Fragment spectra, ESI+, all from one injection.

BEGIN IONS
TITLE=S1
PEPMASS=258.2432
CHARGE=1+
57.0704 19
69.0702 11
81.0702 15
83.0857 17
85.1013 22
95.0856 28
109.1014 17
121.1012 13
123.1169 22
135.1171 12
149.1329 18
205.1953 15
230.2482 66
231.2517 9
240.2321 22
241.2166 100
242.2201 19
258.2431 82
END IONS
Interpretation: Composition C15H32NO2+; not identified further. Estimated probability 1.00. tR 314 s.
Peak assignments: 57.0704: C4H9+; 69.0702: C5H9+; 81.0702: C6H9+; 83.0857: C6H11+; 85.1013: C6H13+; 95.0856: C7H11+; 109.1014: C8H13+; 121.1012: C9H13+; 123.1169: C9H15+; 135.1171: C10H15+; 205.1953: C15H25+; 230.2482: C14H32NO+; 240.2321: C15H30NO+; 241.2166: C15H29O2+; 258.2431: C15H32NO2+ precursor

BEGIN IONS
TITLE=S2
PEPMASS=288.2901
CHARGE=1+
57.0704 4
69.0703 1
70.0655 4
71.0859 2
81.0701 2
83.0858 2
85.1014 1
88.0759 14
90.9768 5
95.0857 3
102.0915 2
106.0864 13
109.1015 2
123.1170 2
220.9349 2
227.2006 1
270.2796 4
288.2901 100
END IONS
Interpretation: Composition C17H38NO2+; not identified further. Estimated probability 1.00. tR 261 s.
Peak assignments: 57.0704: C4H9+; 69.0703: C5H9+; 71.0859: C5H11+; 81.0701: C6H9+; 83.0858: C6H11+; 85.1014: C6H13+; 95.0857: C7H11+; 109.1015: C8H13+; 123.1170: C9H15+; 270.2796: C17H36NO+; 288.2901: C17H38NO2+ precursor

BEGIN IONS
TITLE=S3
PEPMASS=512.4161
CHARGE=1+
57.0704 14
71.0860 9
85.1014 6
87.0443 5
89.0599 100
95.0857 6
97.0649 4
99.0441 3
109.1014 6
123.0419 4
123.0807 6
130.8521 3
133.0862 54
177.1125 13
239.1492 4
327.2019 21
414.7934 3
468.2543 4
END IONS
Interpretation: C26H58NO8+; most likely C26H54O8 as [M+NH4]+. No structure assigned. Class: Organooxygen compounds. Estimated probability 0.92. tR 334 s.
Chance of each structure for C26H54O8 [M+NH4]+: Dodecylheptaglycol, CCCCCCCCCCCCOCCOCCOCCOCCOCCOCCOCCO 30%; CCCCCCCCCCC(C)OCCOCCOCCOCCOCCOCCOCCO (in silico) 5%; not listed 65%
Peak assignments: 57.0704: C4H9+; 71.0860: C5H11+; 85.1014: C6H13+; 87.0443: C4H7O2+; 89.0599: C4H9O2+; 95.0857: C7H11+; 109.1014: C8H13+; 133.0862: C6H13O3+; 177.1125: C8H17O4+; 327.2019: C14H31O8+

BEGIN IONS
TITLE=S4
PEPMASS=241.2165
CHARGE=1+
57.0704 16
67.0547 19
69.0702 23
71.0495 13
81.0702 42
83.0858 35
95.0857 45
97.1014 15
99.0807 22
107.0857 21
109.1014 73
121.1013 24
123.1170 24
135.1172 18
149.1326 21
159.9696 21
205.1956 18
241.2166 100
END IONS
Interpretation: Composition C15H29O2+; not identified further. Estimated probability 0.99. tR 319 s.
Peak assignments: 57.0704: C4H9+; 67.0547: C5H7+; 69.0702: C5H9+; 71.0495: C4H7O+; 81.0702: C6H9+; 83.0858: C6H11+; 95.0857: C7H11+; 97.1014: C7H13+; 99.0807: C6H11O+; 107.0857: C8H11+; 109.1014: C8H13+; 121.1013: C9H13+; 123.1170: C9H15+; 205.1956: C15H25+; 241.2166: C15H29O2+ precursor

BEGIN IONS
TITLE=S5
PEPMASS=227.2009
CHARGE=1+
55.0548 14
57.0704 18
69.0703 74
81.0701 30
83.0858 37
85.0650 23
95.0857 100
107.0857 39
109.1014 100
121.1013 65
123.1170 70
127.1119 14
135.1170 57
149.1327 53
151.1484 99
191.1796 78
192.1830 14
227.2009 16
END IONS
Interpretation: Composition C14H27O2+; not identified further. Estimated probability 1.00. tR 278 s.
Peak assignments: 55.0548: C4H7+; 57.0704: C4H9+; 69.0703: C5H9+; 81.0701: C6H9+; 83.0858: C6H11+; 85.0650: C5H9O+; 95.0857: C7H11+; 107.0857: C8H11+; 109.1014: C8H13+; 121.1013: C9H13+; 123.1170: C9H15+; 127.1119: C8H15O+; 149.1327: C11H17+; 151.1484: C11H19+; 191.1796: C14H23+; 227.2009: C14H27O2+ precursor

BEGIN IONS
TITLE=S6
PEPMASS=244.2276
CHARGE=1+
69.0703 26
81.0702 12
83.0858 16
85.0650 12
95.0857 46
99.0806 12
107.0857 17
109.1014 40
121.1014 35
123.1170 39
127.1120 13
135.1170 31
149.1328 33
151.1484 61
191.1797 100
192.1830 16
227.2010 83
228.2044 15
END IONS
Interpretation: Composition C14H30NO2+; not identified further. Estimated probability 1.00. tR 276 s.
Peak assignments: 69.0703: C5H9+; 81.0702: C6H9+; 83.0858: C6H11+; 85.0650: C5H9O+; 95.0857: C7H11+; 99.0806: C6H11O+; 107.0857: C8H11+; 109.1014: C8H13+; 121.1014: C9H13+; 123.1170: C9H15+; 127.1120: C8H15O+; 149.1328: C11H17+; 151.1484: C11H19+; 191.1797: C14H23+; 227.2010: C14H27O2+

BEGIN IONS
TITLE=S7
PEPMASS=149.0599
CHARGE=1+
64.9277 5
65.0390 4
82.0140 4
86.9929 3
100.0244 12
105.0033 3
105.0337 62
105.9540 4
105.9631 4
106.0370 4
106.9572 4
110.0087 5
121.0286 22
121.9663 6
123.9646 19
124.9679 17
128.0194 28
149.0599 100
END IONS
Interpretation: Composition C9H9O2+; not identified further. Estimated probability 0.97. tR 339 s.
Chance of each structure for C9H8O2 [M+H]+: Vinyl benzoate, C=COC(=O)c1ccccc1 31%; 4-Chromanone, O=C1CCOc2ccccc21 4%; not listed 65%
Peak assignments: 65.0390: C5H5+; 105.0337: C7H5O+; 121.0286: C7H5O2+; 149.0599: C9H9O2+ precursor

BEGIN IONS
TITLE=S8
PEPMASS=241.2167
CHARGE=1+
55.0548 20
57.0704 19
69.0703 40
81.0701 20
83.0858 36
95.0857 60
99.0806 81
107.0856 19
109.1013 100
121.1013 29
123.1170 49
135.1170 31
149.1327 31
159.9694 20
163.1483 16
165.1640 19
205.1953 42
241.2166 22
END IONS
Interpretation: Composition C15H29O2+; not identified further. Estimated probability 0.99. tR 308 s.
Peak assignments: 55.0548: C4H7+; 57.0704: C4H9+; 69.0703: C5H9+; 81.0701: C6H9+; 83.0858: C6H11+; 95.0857: C7H11+; 99.0806: C6H11O+; 107.0856: C8H11+; 109.1013: C8H13+; 121.1013: C9H13+; 123.1170: C9H15+; 163.1483: C12H19+; 165.1640: C12H21+; 205.1953: C15H25+; 241.2166: C15H29O2+ precursor

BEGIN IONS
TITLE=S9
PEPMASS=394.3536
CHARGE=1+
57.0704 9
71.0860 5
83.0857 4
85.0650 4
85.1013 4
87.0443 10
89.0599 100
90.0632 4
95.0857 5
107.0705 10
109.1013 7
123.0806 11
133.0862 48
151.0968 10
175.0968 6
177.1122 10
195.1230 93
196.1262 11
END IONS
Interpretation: C21H48NO5+; most likely C21H44O5 as [M+NH4]+. No structure assigned. Estimated probability 0.95. tR 329 s.
Chance of each structure for C21H44O5 [M+NH4]+: 2-[2-[2-(2-tridecoxyethoxy)ethoxy]ethoxy]ethanol, CCCCCCCCCCCCCOCCOCCOCCOCCO 13%; 2-[2-[2-(2-tridecan-7-yloxyethoxy)ethoxy]ethoxy]ethanol, CCCCCCC(CCCCCC)OCCOCCOCCOCCO 6%; CCCCCCCCCCCC(C)OCCOCCOCCOCCO (in silico) 4%; not listed 77%
Peak assignments: 57.0704: C4H9+; 71.0860: C5H11+; 85.1013: C6H13+; 87.0443: C4H7O2+; 95.0857: C7H11+; 107.0705: C4H11O3+; 109.1013: C8H13+; 151.0968: C6H15O4+; 175.0968: C8H15O4+; 195.1230: C8H19O5+

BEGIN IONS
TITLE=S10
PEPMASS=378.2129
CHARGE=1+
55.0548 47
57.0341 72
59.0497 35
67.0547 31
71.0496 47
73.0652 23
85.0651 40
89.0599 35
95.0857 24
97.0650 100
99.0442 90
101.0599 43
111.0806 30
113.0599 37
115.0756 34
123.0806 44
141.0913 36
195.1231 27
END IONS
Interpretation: Composition C17H32NO8+; not identified further. Estimated probability 0.91. tR 277 s.
Chance of each structure for C17H28O8 [M+NH4]+: C(OCC(COCC1CO1)(COCC1CO1)COCC1CO1)C1CO1 23%; not listed 77%
Peak assignments: 55.0548: C4H7+; 57.0341: C3H5O+; 59.0497: C3H7O+; 67.0547: C5H7+; 71.0496: C4H7O+; 73.0652: C4H9O+; 85.0651: C5H9O+; 89.0599: C4H9O2+; 95.0857: C7H11+; 97.0650: C6H9O+; 99.0442: C5H7O2+; 101.0599: C5H9O2+; 111.0806: C7H11O+; 113.0599: C6H9O2+; 115.0756: C6H11O2+; 141.0913: C8H13O2+; 195.1231: C8H19O5+

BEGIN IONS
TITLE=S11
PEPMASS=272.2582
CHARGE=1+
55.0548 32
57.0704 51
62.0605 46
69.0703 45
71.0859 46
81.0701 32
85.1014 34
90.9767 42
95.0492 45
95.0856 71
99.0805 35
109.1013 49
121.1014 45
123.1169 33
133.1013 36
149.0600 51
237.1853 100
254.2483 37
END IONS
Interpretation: Level 3: NAE 14:0 | C16H33NO2 | [M+H]+. tR 290 s.
Peak assignments: 55.0548: C4H7+; 57.0704: C4H9+; 62.0605: C2H8NO+; 69.0703: C5H9+; 71.0859: C5H11+; 81.0701: C6H9+; 85.1014: C6H13+; 95.0492: C6H7O+; 95.0856: C7H11+; 99.0805: C6H11O+; 109.1013: C8H13+; 121.1014: C9H13+; 123.1169: C9H15+; 133.1013: C10H13+; 254.2483: C16H32NO+

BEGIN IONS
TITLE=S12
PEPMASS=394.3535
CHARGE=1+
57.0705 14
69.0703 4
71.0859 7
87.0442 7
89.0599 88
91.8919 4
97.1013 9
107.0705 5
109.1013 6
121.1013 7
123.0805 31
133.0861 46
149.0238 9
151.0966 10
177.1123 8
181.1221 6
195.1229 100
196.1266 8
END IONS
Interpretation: C21H48NO5+; most likely C21H44O5 as [M+NH4]+. No structure assigned. Estimated probability 0.94. tR 340 s.
Chance of each structure for C21H44O5 [M+NH4]+: 2-[2-[2-(2-tridecoxyethoxy)ethoxy]ethoxy]ethanol, CCCCCCCCCCCCCOCCOCCOCCOCCO 13%; 2-[2-[2-(2-tridecan-7-yloxyethoxy)ethoxy]ethoxy]ethanol, CCCCCCC(CCCCCC)OCCOCCOCCOCCO 6%; CCCCCCCCCCCC(C)OCCOCCOCCOCCO (in silico) 4%; not listed 77%
Peak assignments: 57.0705: C4H9+; 71.0859: C5H11+; 87.0442: C4H7O2+; 97.1013: C7H13+; 107.0705: C4H11O3+; 109.1013: C8H13+; 121.1013: C9H13+; 151.0966: C6H15O4+; 181.1221: C11H17O2+; 195.1229: C8H19O5+

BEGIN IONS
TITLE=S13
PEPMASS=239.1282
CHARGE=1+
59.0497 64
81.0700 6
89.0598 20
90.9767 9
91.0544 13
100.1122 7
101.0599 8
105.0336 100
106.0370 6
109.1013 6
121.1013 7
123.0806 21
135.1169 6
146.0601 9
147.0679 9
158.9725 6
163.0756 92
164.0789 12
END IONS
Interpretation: C13H19O4+; most likely C13H18O4 as [M+H]+. No structure assigned. Estimated probability 0.93. tR 334 s.
Chance of each structure for C13H18O4 [M+H]+: 2-[2-(2-methoxyethoxy)ethoxy]-1-phenylethanone, COCCOCCOCC(=O)c1ccccc1 14%; 1-(2-hydroxypropoxy)propan-2-yl benzoate, CC(O)COCC(C)OC(=O)c1ccccc1 9%; not listed 77%
Peak assignments: 59.0497: C3H7O+; 81.0700: C6H9+; 89.0598: C4H9O2+; 91.0544: C7H7+; 101.0599: C5H9O2+; 105.0336: C7H5O+; 109.1013: C8H13+; 121.1013: C9H13+; 135.1169: C10H15+; 163.0756: C10H11O2+

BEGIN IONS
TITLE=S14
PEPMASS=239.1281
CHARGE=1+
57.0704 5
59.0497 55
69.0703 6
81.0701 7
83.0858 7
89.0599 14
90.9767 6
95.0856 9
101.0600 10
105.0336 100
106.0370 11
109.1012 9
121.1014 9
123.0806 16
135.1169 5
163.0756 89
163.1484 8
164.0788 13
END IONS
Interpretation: C13H19O4+; most likely C13H18O4 as [M+H]+. No structure assigned. Estimated probability 0.93. tR 294 s.
Chance of each structure for C13H18O4 [M+H]+: 2-[2-(2-methoxyethoxy)ethoxy]-1-phenylethanone, COCCOCCOCC(=O)c1ccccc1 14%; 1-(2-hydroxypropoxy)propan-2-yl benzoate, CC(O)COCC(C)OC(=O)c1ccccc1 9%; not listed 77%
Peak assignments: 57.0704: C4H9+; 59.0497: C3H7O+; 69.0703: C5H9+; 81.0701: C6H9+; 83.0858: C6H11+; 89.0599: C4H9O2+; 95.0856: C7H11+; 101.0600: C5H9O2+; 105.0336: C7H5O+; 109.1012: C8H13+; 121.1014: C9H13+; 135.1169: C10H15+; 163.0756: C10H11O2+

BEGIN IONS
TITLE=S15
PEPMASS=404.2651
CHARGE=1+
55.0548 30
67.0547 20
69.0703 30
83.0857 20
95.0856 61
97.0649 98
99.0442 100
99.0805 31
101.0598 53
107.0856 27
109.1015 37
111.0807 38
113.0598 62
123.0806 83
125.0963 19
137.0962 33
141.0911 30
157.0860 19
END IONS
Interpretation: C20H38NO7+; most likely C20H34O7 as [M+NH4]+. No structure assigned. Estimated probability 0.95. tR 265 s.
Peak assignments: 55.0548: C4H7+; 67.0547: C5H7+; 69.0703: C5H9+; 83.0857: C6H11+; 95.0856: C7H11+; 97.0649: C6H9O+; 99.0442: C5H7O2+; 99.0805: C6H11O+; 101.0598: C5H9O2+; 107.0856: C8H11+; 109.1015: C8H13+; 111.0807: C7H11O+; 113.0598: C6H9O2+; 125.0963: C8H13O+; 137.0962: C9H13O+; 141.0911: C8H13O2+; 157.0860: C8H13O3+

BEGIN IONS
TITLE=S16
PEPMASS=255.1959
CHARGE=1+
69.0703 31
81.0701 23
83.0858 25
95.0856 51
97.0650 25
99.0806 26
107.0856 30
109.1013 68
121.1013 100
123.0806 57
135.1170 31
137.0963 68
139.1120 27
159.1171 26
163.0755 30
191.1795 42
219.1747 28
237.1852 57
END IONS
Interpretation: Composition C15H27O3+; not identified further. Estimated probability 1.00. tR 256 s.
Peak assignments: 69.0703: C5H9+; 81.0701: C6H9+; 83.0858: C6H11+; 95.0856: C7H11+; 97.0650: C6H9O+; 99.0806: C6H11O+; 107.0856: C8H11+; 109.1013: C8H13+; 121.1013: C9H13+; 135.1170: C10H15+; 137.0963: C9H13O+; 139.1120: C9H15O+; 159.1171: C12H15+; 191.1795: C14H23+; 219.1747: C15H23O+; 237.1852: C15H25O2+

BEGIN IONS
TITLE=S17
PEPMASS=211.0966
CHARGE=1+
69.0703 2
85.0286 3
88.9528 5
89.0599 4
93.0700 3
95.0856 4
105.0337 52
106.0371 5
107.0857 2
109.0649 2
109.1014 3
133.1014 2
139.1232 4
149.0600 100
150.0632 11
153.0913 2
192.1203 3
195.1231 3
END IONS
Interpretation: C11H15O4+; most likely C11H14O4 as [M+H]+. No structure assigned. Estimated probability 0.96. tR 298 s.
Chance of each structure for C11H14O4 [M+H]+: 2-(2-Hydroxyethoxy)ethyl benzoate, O=C(OCCOCCO)c1ccccc1 55%; not listed 45%
Peak assignments: 89.0599: C4H9O2+; 105.0337: C7H5O+; 149.0600: C9H9O2+

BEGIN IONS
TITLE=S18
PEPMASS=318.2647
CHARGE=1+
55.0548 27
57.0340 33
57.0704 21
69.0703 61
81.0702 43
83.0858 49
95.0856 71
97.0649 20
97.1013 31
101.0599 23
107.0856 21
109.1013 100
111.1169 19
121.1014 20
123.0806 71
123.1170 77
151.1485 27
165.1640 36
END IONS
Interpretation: C17H36NO4+; most likely C17H32O4 as [M+NH4]+. No structure assigned. Estimated probability 0.95. tR 295 s.
Peak assignments: 55.0548: C4H7+; 57.0340: C3H5O+; 57.0704: C4H9+; 69.0703: C5H9+; 81.0702: C6H9+; 83.0858: C6H11+; 95.0856: C7H11+; 97.0649: C6H9O+; 97.1013: C7H13+; 101.0599: C5H9O2+; 107.0856: C8H11+; 109.1013: C8H13+; 111.1169: C8H15+; 121.1014: C9H13+; 123.1170: C9H15+; 151.1485: C11H19+; 165.1640: C12H21+

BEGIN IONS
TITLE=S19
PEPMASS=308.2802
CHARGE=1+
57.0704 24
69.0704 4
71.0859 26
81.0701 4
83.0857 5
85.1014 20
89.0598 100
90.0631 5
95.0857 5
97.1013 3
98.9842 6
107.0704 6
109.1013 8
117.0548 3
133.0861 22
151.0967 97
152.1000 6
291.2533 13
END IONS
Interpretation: C16H38NO4+; most likely C16H34O4 as [M+NH4]+. No structure assigned. Estimated probability 0.96. tR 313 s.
Chance of each structure for C16H34O4 [M+NH4]+: 2-[2-(2-decoxyethoxy)ethoxy]ethanol, CCCCCCCCCCOCCOCCOCCO 49%; 2-[2-[2-(8-methylnonoxy)ethoxy]ethoxy]ethanol, CC(C)CCCCCCCOCCOCCOCCO 14%; 2-[2-[2-(3-methylnonoxy)ethoxy]ethoxy]ethanol, CCCCCCC(C)CCOCCOCCOCCO 6%; 2-[2-[2-(7-methylnonoxy)ethoxy]ethoxy]ethanol, CCC(C)CCCCCCOCCOCCOCCO 4%; not listed 27%
Peak assignments: 57.0704: C4H9+; 69.0704: C5H9+; 71.0859: C5H11+; 83.0857: C6H11+; 85.1014: C6H13+; 95.0857: C7H11+; 107.0704: C4H11O3+; 109.1013: C8H13+; 151.0967: C6H15O4+; 291.2533: C16H35O4+

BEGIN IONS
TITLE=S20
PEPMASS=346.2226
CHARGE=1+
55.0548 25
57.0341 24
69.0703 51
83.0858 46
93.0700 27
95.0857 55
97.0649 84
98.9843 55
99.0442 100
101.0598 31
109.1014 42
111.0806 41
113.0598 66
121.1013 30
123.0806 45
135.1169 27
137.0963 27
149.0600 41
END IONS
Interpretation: C17H32NO6+; most likely C17H28O6 as [M+NH4]+. No structure assigned. Estimated probability 0.94. tR 269 s.
Peak assignments: 55.0548: C4H7+; 57.0341: C3H5O+; 69.0703: C5H9+; 83.0858: C6H11+; 93.0700: C7H9+; 95.0857: C7H11+; 97.0649: C6H9O+; 99.0442: C5H7O2+; 101.0598: C5H9O2+; 109.1014: C8H13+; 111.0806: C7H11O+; 113.0598: C6H9O2+; 121.1013: C9H13+; 135.1169: C10H15+; 137.0963: C9H13O+; 149.0600: C9H9O2+

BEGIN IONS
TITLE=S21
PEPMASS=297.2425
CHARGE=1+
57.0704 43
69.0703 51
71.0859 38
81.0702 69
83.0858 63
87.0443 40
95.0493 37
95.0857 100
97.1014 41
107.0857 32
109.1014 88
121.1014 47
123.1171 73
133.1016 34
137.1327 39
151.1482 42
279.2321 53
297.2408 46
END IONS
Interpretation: Composition C18H33O3+; not identified further. Estimated probability 1.00. tR 329 s.
Peak assignments: 57.0704: C4H9+; 69.0703: C5H9+; 71.0859: C5H11+; 81.0702: C6H9+; 83.0858: C6H11+; 87.0443: C4H7O2+; 95.0493: C6H7O+; 95.0857: C7H11+; 97.1014: C7H13+; 107.0857: C8H11+; 109.1014: C8H13+; 121.1014: C9H13+; 123.1171: C9H15+; 133.1016: C10H13+; 137.1327: C10H17+; 151.1482: C11H19+; 279.2321: C18H31O2+; 297.2408: C18H33O3+ precursor

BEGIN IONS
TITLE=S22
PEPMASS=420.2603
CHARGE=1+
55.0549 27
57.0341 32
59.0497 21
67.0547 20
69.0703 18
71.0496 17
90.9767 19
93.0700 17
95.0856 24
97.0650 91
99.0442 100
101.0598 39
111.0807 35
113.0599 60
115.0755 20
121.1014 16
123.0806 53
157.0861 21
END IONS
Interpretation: C20H38NO8+; most likely C20H34O8 as [M+NH4]+. No structure assigned. Estimated probability 0.91. tR 272 s.
Peak assignments: 55.0549: C4H7+; 57.0341: C3H5O+; 59.0497: C3H7O+; 67.0547: C5H7+; 69.0703: C5H9+; 71.0496: C4H7O+; 93.0700: C7H9+; 95.0856: C7H11+; 97.0650: C6H9O+; 99.0442: C5H7O2+; 101.0598: C5H9O2+; 111.0807: C7H11O+; 113.0599: C6H9O2+; 115.0755: C6H11O2+; 121.1014: C9H13+; 157.0861: C8H13O3+

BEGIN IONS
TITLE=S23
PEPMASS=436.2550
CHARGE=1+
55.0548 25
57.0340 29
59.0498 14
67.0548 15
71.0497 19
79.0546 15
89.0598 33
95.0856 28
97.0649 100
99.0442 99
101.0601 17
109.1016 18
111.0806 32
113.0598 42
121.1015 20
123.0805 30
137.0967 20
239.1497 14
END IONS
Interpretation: C20H38NO9+; most likely C20H34O9 as [M+NH4]+. No structure assigned. Estimated probability 0.92. tR 254 s.
Peak assignments: 55.0548: C4H7+; 57.0340: C3H5O+; 59.0498: C3H7O+; 67.0548: C5H7+; 71.0497: C4H7O+; 79.0546: C6H7+; 89.0598: C4H9O2+; 95.0856: C7H11+; 97.0649: C6H9O+; 99.0442: C5H7O2+; 101.0601: C5H9O2+; 109.1016: C8H13+; 111.0806: C7H11O+; 113.0598: C6H9O2+; 121.1015: C9H13+; 137.0967: C9H13O+; 239.1497: C10H23O6+

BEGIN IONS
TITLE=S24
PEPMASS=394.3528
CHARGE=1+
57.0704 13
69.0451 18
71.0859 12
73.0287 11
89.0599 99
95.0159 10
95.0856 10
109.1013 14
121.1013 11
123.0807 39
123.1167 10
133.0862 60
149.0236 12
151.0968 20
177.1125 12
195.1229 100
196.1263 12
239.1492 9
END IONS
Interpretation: C21H48NO5+; most likely C21H44O5 as [M+NH4]+. No structure assigned. Estimated probability 0.90. tR 306 s.
Chance of each structure for C21H44O5 [M+NH4]+: 2-[2-[2-(2-tridecoxyethoxy)ethoxy]ethoxy]ethanol, CCCCCCCCCCCCCOCCOCCOCCOCCO 13%; 2-[2-[2-(2-tridecan-7-yloxyethoxy)ethoxy]ethoxy]ethanol, CCCCCCC(CCCCCC)OCCOCCOCCOCCO 6%; CCCCCCCCCCCC(C)OCCOCCOCCOCCO (in silico) 4%; not listed 77%
Peak assignments: 57.0704: C4H9+; 71.0859: C5H11+; 73.0287: C3H5O2+; 95.0856: C7H11+; 109.1013: C8H13+; 121.1013: C9H13+; 123.1167: C9H15+; 151.0968: C6H15O4+; 195.1229: C8H19O5+

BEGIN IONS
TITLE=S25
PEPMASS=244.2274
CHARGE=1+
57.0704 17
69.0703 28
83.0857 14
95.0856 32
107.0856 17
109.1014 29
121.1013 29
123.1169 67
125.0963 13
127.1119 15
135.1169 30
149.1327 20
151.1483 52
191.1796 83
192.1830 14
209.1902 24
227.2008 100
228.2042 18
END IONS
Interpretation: Composition C14H30NO2+; not identified further. Estimated probability 1.00. tR 286 s.
Peak assignments: 57.0704: C4H9+; 69.0703: C5H9+; 83.0857: C6H11+; 95.0856: C7H11+; 107.0856: C8H11+; 109.1014: C8H13+; 121.1013: C9H13+; 123.1169: C9H15+; 125.0963: C8H13O+; 127.1119: C8H15O+; 149.1327: C11H17+; 151.1483: C11H19+; 191.1796: C14H23+; 209.1902: C14H25O+; 227.2008: C14H27O2+

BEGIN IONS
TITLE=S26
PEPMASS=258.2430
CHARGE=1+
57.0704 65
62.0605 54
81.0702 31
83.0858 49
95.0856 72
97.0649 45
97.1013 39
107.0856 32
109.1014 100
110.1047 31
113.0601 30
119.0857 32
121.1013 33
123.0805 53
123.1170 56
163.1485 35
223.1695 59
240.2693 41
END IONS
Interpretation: Fragments are those of a N-acylethanolamine. Mass fits NAE 13:0, C15H31NO2, as [M+H]+. tR 283 s.
Peak assignments: 57.0704: C4H9+; 62.0605: C2H8NO+; 81.0702: C6H9+; 83.0858: C6H11+; 95.0856: C7H11+; 97.0649: C6H9O+; 97.1013: C7H13+; 107.0856: C8H11+; 109.1014: C8H13+; 113.0601: C6H9O2+; 119.0857: C9H11+; 121.1013: C9H13+; 123.1170: C9H15+; 163.1485: C12H19+

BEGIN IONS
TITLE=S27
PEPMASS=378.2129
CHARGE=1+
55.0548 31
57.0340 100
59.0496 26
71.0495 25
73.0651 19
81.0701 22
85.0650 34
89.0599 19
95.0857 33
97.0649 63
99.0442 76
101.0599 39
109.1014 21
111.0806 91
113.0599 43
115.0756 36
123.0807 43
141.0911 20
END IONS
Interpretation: Composition C17H32NO8+; not identified further. Estimated probability 0.91. tR 255 s.
Chance of each structure for C17H28O8 [M+NH4]+: C(OCC(COCC1CO1)(COCC1CO1)COCC1CO1)C1CO1 23%; not listed 77%
Peak assignments: 55.0548: C4H7+; 57.0340: C3H5O+; 59.0496: C3H7O+; 71.0495: C4H7O+; 73.0651: C4H9O+; 81.0701: C6H9+; 85.0650: C5H9O+; 89.0599: C4H9O2+; 95.0857: C7H11+; 97.0649: C6H9O+; 99.0442: C5H7O2+; 101.0599: C5H9O2+; 109.1014: C8H13+; 111.0806: C7H11O+; 113.0599: C6H9O2+; 115.0756: C6H11O2+; 141.0911: C8H13O2+

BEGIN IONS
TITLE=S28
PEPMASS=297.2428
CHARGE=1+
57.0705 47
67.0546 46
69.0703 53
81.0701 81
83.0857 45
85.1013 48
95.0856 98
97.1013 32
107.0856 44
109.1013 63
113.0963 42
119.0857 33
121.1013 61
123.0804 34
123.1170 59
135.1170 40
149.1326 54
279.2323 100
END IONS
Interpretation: Composition C18H33O3+; not identified further. Estimated probability 1.00. tR 285 s.
Peak assignments: 57.0705: C4H9+; 67.0546: C5H7+; 69.0703: C5H9+; 81.0701: C6H9+; 83.0857: C6H11+; 85.1013: C6H13+; 95.0856: C7H11+; 97.1013: C7H13+; 107.0856: C8H11+; 109.1013: C8H13+; 113.0963: C7H13O+; 119.0857: C9H11+; 121.1013: C9H13+; 123.1170: C9H15+; 135.1170: C10H15+; 149.1326: C11H17+; 279.2323: C18H31O2+

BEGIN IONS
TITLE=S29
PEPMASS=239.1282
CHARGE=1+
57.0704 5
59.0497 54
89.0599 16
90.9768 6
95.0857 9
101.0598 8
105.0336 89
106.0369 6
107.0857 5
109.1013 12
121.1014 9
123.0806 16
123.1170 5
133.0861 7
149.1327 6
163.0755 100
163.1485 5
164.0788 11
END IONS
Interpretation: C13H19O4+; most likely C13H18O4 as [M+H]+. No structure assigned. Estimated probability 0.93. tR 283 s.
Chance of each structure for C13H18O4 [M+H]+: 2-[2-(2-methoxyethoxy)ethoxy]-1-phenylethanone, COCCOCCOCC(=O)c1ccccc1 14%; 1-(2-hydroxypropoxy)propan-2-yl benzoate, CC(O)COCC(C)OC(=O)c1ccccc1 9%; not listed 77%
Peak assignments: 57.0704: C4H9+; 59.0497: C3H7O+; 89.0599: C4H9O2+; 95.0857: C7H11+; 101.0598: C5H9O2+; 105.0336: C7H5O+; 107.0857: C8H11+; 109.1013: C8H13+; 121.1014: C9H13+; 123.1170: C9H15+; 133.0861: C6H13O3+; 149.1327: C11H17+; 163.0755: C10H11O2+

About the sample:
Acquired on: Q Exactive
Sample: method: C18 positive mode DDA Q Exactive; run type: blank
Project: Maternal Infant Mouse Antibiotics
